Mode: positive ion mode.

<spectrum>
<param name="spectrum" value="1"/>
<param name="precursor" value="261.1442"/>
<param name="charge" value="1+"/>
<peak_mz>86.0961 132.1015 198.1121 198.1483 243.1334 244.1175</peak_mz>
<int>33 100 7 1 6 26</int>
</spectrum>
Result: Formula C11H20N2O5, ion [M+H]+. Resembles gamma-Glutamylleucine (CC(C)CC(NC(=O)CCC(N)C(=O)O)C(=O)O) but not peak for peak; possibly an isomer. Class: Organic acids and derivatives / Carboxylic acids and derivatives. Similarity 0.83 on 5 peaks. Retention 3.8 min.
Annotated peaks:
86.0961: C5H12N+
132.1015: C6H14NO2+
198.1121: C10H16NO3+
243.1334: C11H19N2O4+
244.1175: C11H18NO5+

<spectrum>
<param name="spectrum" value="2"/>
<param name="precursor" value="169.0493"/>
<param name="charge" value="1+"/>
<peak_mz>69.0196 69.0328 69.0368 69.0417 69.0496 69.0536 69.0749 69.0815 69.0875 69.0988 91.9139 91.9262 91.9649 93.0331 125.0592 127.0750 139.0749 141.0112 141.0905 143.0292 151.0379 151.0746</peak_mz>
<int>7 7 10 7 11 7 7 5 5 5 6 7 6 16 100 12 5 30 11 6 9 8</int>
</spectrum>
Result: C8H9O4+; most likely C8H8O4 as [M+H]+. No structure assigned. Confidence 0.90. Retention 3.8 min.
Annotated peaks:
69.0328: C4H5O+
93.0331: C6H5O+
125.0592: C7H9O2+
151.0379: C8H7O3+

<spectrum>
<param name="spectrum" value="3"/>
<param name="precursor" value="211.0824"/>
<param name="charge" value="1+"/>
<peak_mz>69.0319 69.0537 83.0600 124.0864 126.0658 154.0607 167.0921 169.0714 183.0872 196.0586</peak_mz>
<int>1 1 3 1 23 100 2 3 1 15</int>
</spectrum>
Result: [M+H]+ of 1,3,7-trimethyluric acid (C8H10N4O3); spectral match. Cn1c(=O)c2c(nc(O)n2C)n(C)c1=O. Belongs to Organoheterocyclic compounds > Imidazopyrimidines. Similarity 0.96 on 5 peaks. Retention 4.1 min.
Annotated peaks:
83.0600: C4H7N2+
126.0658: C5H8N3O+
154.0607: C6H8N3O2+
167.0921: C7H11N4O+
196.0586: C7H8N4O3+•

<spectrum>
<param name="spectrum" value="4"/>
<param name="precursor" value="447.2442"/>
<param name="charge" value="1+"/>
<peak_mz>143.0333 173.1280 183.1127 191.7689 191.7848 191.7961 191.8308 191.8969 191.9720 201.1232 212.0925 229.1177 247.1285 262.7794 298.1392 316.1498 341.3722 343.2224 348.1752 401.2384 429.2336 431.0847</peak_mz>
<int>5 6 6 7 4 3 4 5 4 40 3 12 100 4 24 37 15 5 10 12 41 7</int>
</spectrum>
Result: C19H35N4O8+; most likely C19H34N4O8 as [M+H]+. No structure assigned. Confidence 0.97. Retention 4.5 min.
Annotated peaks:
143.0333: C6H7O4+
173.1280: C8H17N2O2+
183.1127: C9H15N2O2+
201.1232: C9H17N2O3+
229.1177: C10H17N2O4+
247.1285: C10H19N2O5+
298.1392: C13H20N3O5+
316.1498: C13H22N3O6+
343.2224: C17H31N2O5+
348.1752: C14H26N3O7+
401.2384: C18H33N4O6+
429.2336: C19H33N4O7+

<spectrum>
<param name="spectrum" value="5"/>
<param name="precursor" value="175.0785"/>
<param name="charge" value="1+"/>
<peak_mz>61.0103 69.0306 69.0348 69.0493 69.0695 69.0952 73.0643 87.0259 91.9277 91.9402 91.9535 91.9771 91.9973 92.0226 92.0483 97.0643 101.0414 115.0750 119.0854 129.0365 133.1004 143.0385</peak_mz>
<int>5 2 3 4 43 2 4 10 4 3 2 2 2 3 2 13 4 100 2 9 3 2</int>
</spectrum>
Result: Composition C8H15O2S+; not identified further. Confidence 0.99. Retention 4.6 min.
Annotated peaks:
61.0103: C2H5S+
69.0695: C5H9+
73.0643: C4H9O+
87.0259: C4H7S+
97.0643: C6H9O+
115.0750: C6H11O2+
129.0365: C6H9OS+

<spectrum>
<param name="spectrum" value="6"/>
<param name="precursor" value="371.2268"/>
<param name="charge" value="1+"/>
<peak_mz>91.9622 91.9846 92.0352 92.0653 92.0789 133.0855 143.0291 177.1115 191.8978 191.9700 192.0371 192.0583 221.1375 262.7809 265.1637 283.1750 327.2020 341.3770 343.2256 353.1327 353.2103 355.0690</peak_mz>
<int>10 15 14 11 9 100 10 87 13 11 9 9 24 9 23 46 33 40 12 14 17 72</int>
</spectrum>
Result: Composition C16H35O9+; not identified further. Confidence 0.98. Retention 5.0 min.
Annotated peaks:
133.0855: C6H13O3+
177.1115: C8H17O4+
221.1375: C10H21O5+
265.1637: C12H25O6+
283.1750: C12H27O7+

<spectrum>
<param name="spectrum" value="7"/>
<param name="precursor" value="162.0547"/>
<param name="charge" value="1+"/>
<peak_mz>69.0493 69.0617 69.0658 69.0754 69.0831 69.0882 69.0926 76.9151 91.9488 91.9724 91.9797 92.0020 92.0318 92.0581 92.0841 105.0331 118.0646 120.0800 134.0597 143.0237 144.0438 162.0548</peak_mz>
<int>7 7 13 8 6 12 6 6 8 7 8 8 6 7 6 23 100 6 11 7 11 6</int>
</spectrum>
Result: C9H8NO2+; most likely C9H7NO2 as [M+H]+. No structure assigned. Confidence 0.99. Retention 5.4 min.
Ranked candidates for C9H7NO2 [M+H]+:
Indole-3-carboxylic acid, O=C(O)c1c[nH]c2ccccc12, p=0.25
Indole-5-carboxylic acid, O=C(O)c1ccc2[nH]ccc2c1, p=0.03
something else, p=0.72
Annotated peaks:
105.0331: C7H5O+
118.0646: C8H8N+
134.0597: C8H8NO+
144.0438: C9H6NO+
162.0548: precursor

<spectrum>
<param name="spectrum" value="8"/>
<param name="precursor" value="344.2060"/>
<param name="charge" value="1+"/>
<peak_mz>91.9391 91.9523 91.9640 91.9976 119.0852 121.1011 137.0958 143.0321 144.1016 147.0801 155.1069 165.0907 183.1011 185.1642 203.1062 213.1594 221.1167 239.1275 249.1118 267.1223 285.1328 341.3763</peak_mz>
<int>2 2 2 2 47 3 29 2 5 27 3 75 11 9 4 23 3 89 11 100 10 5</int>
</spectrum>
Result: Composition C17H30NO6+; not identified further. Confidence 0.98. Retention 5.7 min.
Annotated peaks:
119.0852: C9H11+
137.0958: C9H13O+
147.0801: C10H11O+
165.0907: C10H13O2+
183.1011: C10H15O3+
239.1275: C13H19O4+
249.1118: C14H17O4+
267.1223: C14H19O5+
285.1328: C14H21O6+

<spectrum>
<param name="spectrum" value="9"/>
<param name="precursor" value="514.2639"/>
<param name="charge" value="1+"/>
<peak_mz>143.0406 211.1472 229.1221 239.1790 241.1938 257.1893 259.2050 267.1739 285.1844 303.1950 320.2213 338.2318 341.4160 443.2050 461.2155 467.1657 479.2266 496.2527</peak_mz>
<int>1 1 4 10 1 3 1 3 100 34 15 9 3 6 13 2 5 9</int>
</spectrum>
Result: Composition C25H40NO10+; not identified further. Likely class: Organooxygen compounds. Confidence 1.00. Retention 5.8 min.
Annotated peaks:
239.1790: C18H23+
285.1844: C19H25O2+
303.1950: C19H27O3+
320.2213: C19H30NO3+
338.2318: C19H32NO4+
443.2050: C25H31O7+
461.2155: C25H33O8+
479.2266: C25H35O9+
496.2527: C25H38NO9+

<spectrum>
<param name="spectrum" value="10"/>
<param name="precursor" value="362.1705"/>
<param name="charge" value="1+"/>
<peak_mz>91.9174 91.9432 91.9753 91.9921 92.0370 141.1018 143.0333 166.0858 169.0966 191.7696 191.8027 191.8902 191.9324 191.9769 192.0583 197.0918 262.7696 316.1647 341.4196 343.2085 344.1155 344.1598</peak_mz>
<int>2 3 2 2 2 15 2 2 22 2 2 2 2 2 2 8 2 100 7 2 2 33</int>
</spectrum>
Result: C18H24N3O5+; most likely C18H23N3O5 as [M+H]+. No structure assigned. Confidence 0.83. Retention 5.9 min.
Annotated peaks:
141.1018: C7H13N2O+
169.0966: C8H13N2O2+
197.0918: C9H13N2O3+
316.1647: C17H22N3O3+
344.1598: C18H22N3O4+

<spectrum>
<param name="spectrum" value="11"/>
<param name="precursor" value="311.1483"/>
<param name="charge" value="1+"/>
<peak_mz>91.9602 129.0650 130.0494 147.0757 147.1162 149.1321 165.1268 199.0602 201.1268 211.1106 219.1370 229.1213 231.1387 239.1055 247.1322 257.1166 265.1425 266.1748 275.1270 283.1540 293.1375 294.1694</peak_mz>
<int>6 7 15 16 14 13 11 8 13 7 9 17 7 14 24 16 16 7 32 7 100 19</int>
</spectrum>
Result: C16H23O6+; most likely C16H22O6 as [M+H]+. No structure assigned. Confidence 0.86. Retention 6.0 min.
Annotated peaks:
147.1162: C11H15+
149.1321: C11H17+
165.1268: C11H17O+
199.0602: C9H11O5+
201.1268: C14H17O+
211.1106: C15H15O+
219.1370: C14H19O2+
229.1213: C15H17O2+
239.1055: C16H15O2+
247.1322: C15H19O3+
257.1166: C16H17O3+
265.1425: C15H21O4+
275.1270: C16H19O4+
283.1540: C15H23O5+
293.1375: C16H21O5+

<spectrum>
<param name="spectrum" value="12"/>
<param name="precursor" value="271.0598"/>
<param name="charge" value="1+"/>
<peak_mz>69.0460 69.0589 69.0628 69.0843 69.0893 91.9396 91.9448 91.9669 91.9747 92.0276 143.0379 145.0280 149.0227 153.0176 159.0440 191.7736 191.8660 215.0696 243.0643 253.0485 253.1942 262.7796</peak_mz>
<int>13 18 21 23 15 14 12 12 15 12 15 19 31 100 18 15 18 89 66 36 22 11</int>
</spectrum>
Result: Composition C15H11O5+; not identified further. Confidence 1.00. Retention 6.1 min.
Annotated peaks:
145.0280: C9H5O2+
149.0227: C8H5O3+
153.0176: C7H5O4+
159.0440: C10H7O2+
215.0696: C13H11O3+
243.0643: C14H11O4+
253.0485: C15H9O4+

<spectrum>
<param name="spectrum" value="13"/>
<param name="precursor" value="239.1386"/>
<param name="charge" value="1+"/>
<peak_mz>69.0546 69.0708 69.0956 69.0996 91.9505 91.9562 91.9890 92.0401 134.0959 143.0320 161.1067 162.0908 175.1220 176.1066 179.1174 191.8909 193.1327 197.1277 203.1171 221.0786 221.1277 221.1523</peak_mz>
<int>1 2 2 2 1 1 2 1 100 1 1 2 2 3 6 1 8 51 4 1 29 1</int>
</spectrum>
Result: C12H19N2O3+; most likely C12H18N2O3 as [M+H]+. No structure assigned. Likely class: Carboxylic acids and derivatives. Confidence 0.96. Retention 6.2 min.
Ranked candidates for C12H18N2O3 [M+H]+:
CC(=O)NC(CCCCn1cccc1)C(=O)O (in silico), p=0.13
CC(=O)c1cccn1CCCCC(N)C(=O)O (in silico), p=0.06
something else, p=0.81
Annotated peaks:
134.0959: C9H12N+
179.1174: C10H15N2O+
193.1327: C11H17N2O+
197.1277: C10H17N2O2+
221.1277: C12H17N2O2+

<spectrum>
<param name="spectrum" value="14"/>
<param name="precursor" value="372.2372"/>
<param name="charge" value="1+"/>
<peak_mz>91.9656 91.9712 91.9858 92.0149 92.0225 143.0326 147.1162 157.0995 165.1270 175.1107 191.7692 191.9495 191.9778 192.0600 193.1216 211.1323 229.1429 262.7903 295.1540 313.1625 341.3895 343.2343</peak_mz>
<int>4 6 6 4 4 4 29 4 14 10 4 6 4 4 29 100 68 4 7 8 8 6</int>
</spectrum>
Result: Composition C19H34NO6+; not identified further. Likely class: Fatty Acyls. Confidence 0.99. Retention 6.3 min.
Annotated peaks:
143.0326: C6H7O4+
147.1162: C11H15+
165.1270: C11H17O+
175.1107: C12H15O+
193.1216: C12H17O2+
211.1323: C12H19O3+
229.1429: C12H21O4+
295.1540: C16H23O5+

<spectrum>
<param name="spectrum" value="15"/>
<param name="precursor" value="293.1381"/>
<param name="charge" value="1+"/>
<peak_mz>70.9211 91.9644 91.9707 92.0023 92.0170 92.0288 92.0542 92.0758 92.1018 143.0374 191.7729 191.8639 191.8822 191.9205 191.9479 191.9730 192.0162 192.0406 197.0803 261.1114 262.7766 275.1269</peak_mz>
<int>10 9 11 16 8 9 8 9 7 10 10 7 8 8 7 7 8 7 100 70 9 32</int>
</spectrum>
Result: Composition C16H21O5+; not identified further. Confidence 0.98. Retention 6.4 min.
Annotated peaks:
197.0803: C10H13O4+
261.1114: C15H17O4+
275.1269: C16H19O4+

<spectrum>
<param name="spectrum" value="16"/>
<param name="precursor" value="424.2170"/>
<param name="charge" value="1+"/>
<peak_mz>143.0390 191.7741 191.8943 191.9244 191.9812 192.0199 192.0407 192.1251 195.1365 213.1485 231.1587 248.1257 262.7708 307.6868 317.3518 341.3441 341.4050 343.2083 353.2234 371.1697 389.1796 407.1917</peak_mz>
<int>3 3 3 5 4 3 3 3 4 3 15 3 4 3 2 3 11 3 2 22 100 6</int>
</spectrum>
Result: C18H34NO10+; most likely C18H30O10 as [M+NH4]+. No structure assigned. Confidence 0.91. Retention 6.5 min.
Annotated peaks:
231.1587: C12H23O4+
371.1697: C18H27O8+
389.1796: C18H29O9+
407.1917: C18H31O10+

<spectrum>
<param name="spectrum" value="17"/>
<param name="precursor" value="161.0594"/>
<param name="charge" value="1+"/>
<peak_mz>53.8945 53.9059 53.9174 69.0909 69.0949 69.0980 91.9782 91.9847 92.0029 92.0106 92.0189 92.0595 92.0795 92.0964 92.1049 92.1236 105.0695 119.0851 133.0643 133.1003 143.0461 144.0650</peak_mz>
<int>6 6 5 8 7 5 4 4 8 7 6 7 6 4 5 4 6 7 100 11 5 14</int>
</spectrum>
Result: Composition C10H9O2+; not identified further. Confidence 0.98. Retention 6.6 min.
Annotated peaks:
105.0695: C8H9+
133.0643: C9H9O+

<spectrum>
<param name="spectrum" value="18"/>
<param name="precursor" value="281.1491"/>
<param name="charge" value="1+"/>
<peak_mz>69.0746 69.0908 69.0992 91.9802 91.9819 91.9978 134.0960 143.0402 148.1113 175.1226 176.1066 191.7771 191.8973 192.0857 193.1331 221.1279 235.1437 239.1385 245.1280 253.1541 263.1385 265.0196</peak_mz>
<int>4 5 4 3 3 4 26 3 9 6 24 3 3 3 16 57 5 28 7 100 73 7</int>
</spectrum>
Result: Best formula C14H20N2O4 as [M+H]+; not identified further. Retention 6.7 min.
Annotated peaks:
134.0960: C9H12N+
148.1113: C10H14N+
175.1226: C11H15N2+
176.1066: C11H14NO+
193.1331: C11H17N2O+
221.1279: C12H17N2O2+
235.1437: C13H19N2O2+
239.1385: C12H19N2O3+
245.1280: C14H17N2O2+
253.1541: C13H21N2O3+
263.1385: C14H19N2O3+

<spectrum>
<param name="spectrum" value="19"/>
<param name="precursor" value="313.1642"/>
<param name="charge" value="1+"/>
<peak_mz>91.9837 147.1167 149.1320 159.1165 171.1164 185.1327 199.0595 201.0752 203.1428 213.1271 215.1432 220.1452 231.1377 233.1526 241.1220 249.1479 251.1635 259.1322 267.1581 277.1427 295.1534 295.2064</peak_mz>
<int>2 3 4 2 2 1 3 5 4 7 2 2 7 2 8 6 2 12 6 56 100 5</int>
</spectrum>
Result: C16H25O6+; most likely C16H24O6 as [M+H]+. No structure assigned. Confidence 0.87. Retention 6.8 min.
Annotated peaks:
149.1320: C11H17+
201.0752: C9H13O5+
213.1271: C15H17O+
231.1377: C15H19O2+
241.1220: C16H17O2+
249.1479: C15H21O3+
259.1322: C16H19O3+
267.1581: C15H23O4+
277.1427: C16H21O4+
295.1534: C16H23O5+

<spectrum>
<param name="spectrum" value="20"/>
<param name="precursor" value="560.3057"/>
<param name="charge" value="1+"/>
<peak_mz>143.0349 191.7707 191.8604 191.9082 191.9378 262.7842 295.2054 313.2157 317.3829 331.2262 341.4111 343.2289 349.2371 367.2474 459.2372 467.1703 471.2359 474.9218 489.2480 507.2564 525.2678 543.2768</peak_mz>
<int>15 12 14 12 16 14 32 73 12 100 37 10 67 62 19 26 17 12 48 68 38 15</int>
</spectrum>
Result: C27H46NO11+; most likely C27H42O11 as [M+NH4]+. No structure assigned. Likely class: Steroids and steroid derivatives. Confidence 0.95. Retention 6.8 min.
Ranked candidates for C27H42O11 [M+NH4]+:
Cortolone-3-glucuronide, CC12CC(OC3OC(C(=O)O)C(O)C(O)C3O)CCC1CCC1C2C(=O)CC2(C)C1CCC2(O)C(O)CO, p=0.27
CC12CCC(O)CC1CCC1C2C(O)CC2(C)C1CCC2(O)C(=O)COC1OC(C(=O)O)C(O)C(O)C1O, p=0.12
CC12CCC(OC3OC(C(=O)O)C(O)C(O)C3O)CC1CCC1C2C(=O)CC2(C)C1CCC2(O)C(O)CO, p=0.10
CC12CC(=O)C(OC3OC(C(=O)O)C(O)C(O)C3O)CC1CCC1C2C(O)CC2(C)C1CCC2(O)CCO, p=0.03
something else, p=0.48
Annotated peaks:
295.2054: C21H27O+
331.2262: C21H31O3+
349.2371: C21H33O4+
367.2474: C21H35O5+
459.2372: C26H35O7+
471.2359: C27H35O7+
489.2480: C27H37O8+
507.2564: C27H39O9+
525.2678: C27H41O10+
543.2768: C27H43O11+

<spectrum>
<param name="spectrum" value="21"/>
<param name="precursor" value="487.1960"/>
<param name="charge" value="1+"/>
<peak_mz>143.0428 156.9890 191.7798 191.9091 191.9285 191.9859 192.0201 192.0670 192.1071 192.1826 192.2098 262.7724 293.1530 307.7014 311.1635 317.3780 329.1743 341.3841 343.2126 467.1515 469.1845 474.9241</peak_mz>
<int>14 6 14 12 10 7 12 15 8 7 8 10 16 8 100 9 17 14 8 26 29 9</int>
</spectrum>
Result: Composition C26H31O9+; not identified further. Confidence 0.92. Retention 7.0 min.
Annotated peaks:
293.1530: C20H21O2+
311.1635: C20H23O3+
329.1743: C20H25O4+
469.1845: C26H29O8+

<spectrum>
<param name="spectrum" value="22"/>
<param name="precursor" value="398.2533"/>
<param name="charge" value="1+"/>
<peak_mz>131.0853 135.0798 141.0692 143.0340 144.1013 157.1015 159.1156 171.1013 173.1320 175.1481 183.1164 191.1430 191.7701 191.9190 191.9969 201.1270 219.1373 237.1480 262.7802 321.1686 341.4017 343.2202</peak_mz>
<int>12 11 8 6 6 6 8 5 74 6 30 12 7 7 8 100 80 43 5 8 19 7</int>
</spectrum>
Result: Composition C21H36NO6+; not identified further. Likely class: Fatty Acyls. Confidence 0.98. Retention 7.2 min.
Annotated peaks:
131.0853: C10H11+
135.0798: C9H11O+
141.0692: C11H9+
143.0340: C6H7O4+
144.1013: C7H14NO2+
157.1015: C12H13+
159.1156: C12H15+
171.1013: C9H15O3+
173.1320: C13H17+
175.1481: C13H19+
183.1164: C14H15+
191.1430: C13H19O+
201.1270: C14H17O+
219.1373: C14H19O2+
237.1480: C14H21O3+
321.1686: C18H25O5+

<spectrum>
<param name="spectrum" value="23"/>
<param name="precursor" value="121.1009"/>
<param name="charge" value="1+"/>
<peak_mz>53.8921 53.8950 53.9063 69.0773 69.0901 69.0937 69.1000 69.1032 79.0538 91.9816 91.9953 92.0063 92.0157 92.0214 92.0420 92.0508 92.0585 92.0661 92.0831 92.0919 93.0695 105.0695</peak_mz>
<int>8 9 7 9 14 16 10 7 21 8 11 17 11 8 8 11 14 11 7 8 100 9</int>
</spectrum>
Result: Composition C9H13+; not identified further. Confidence 0.97. Retention 7.3 min.
Annotated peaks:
79.0538: C6H7+
93.0695: C7H9+
105.0695: C8H9+

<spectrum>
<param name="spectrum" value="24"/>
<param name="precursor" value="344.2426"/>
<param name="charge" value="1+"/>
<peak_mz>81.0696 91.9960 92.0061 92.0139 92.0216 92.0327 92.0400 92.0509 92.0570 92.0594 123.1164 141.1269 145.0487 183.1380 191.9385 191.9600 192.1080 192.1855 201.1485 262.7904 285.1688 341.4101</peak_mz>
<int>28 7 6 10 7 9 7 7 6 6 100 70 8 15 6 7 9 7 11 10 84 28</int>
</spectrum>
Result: Composition C18H34NO5+; not identified further. Confidence 1.00. Retention 7.6 min.
Annotated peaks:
81.0696: C6H9+
123.1164: C9H15+
141.1269: C9H17O+
145.0487: C6H9O4+
183.1380: C11H19O2+
201.1485: C11H21O3+
285.1688: C15H25O5+

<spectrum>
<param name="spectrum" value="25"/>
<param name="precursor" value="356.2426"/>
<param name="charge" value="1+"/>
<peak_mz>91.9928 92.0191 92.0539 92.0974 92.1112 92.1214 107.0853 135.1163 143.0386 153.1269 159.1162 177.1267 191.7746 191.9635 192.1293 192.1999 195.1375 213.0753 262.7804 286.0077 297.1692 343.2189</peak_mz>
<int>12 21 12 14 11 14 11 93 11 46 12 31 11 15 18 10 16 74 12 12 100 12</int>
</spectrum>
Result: Composition C19H34NO5+; not identified further. Confidence 0.97. Retention 7.6 min.
Annotated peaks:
107.0853: C8H11+
135.1163: C10H15+
153.1269: C10H17O+
159.1162: C12H15+
177.1267: C12H17O+
195.1375: C12H19O2+
213.0753: C10H13O5+
297.1692: C16H25O5+

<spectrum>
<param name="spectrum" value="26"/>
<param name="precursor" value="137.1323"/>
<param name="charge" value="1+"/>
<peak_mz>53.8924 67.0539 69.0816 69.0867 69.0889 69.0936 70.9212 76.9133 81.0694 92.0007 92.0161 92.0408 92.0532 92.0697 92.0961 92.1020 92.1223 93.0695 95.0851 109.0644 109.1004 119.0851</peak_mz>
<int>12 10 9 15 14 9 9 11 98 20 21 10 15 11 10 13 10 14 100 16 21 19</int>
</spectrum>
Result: Composition C10H17+; not identified further. Confidence 1.00. Retention 8.2 min.
Ranked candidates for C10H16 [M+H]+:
beta-Phellandrene, C=C1C=CC(C(C)C)CC1, p=0.10
Camphene, C=C1C2CCC(C2)C1(C)C, p=0.09
3-Carene, CC1=CCC2C(C1)C2(C)C, p=0.07
Limonene, C=C(C)C1CC=C(C)CC1, p=0.07
something else, p=0.67
Annotated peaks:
67.0539: C5H7+
81.0694: C6H9+
93.0695: C7H9+
95.0851: C7H11+
109.1004: C8H13+

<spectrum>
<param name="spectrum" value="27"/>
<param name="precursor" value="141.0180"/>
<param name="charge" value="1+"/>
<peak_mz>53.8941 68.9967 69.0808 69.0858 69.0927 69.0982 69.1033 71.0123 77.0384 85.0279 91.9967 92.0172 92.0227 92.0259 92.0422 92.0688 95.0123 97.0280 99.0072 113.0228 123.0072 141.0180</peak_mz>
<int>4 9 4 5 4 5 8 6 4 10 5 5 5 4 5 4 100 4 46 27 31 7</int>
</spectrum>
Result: Composition C6H5O4+; not identified further. Confidence 1.00. Retention 8.3 min.
Annotated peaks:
68.9967: C3HO2+
71.0123: C3H3O2+
85.0279: C4H5O2+
95.0123: C5H3O2+
99.0072: C4H3O3+
113.0228: C5H5O3+
141.0180: precursor

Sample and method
Organism or sample type: Homo sapiens
MS platform: LTQ Orbitrap
Study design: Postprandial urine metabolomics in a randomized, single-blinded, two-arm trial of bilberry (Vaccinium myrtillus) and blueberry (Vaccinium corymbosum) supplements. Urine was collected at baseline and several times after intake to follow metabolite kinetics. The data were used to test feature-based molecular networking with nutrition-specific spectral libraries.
This injection: time: 48 h; treatment: bilberry (Vaccinium myrtillus) supplement; material: urine; method: positive ionization, DDA, LTQ Orbitrap
Project: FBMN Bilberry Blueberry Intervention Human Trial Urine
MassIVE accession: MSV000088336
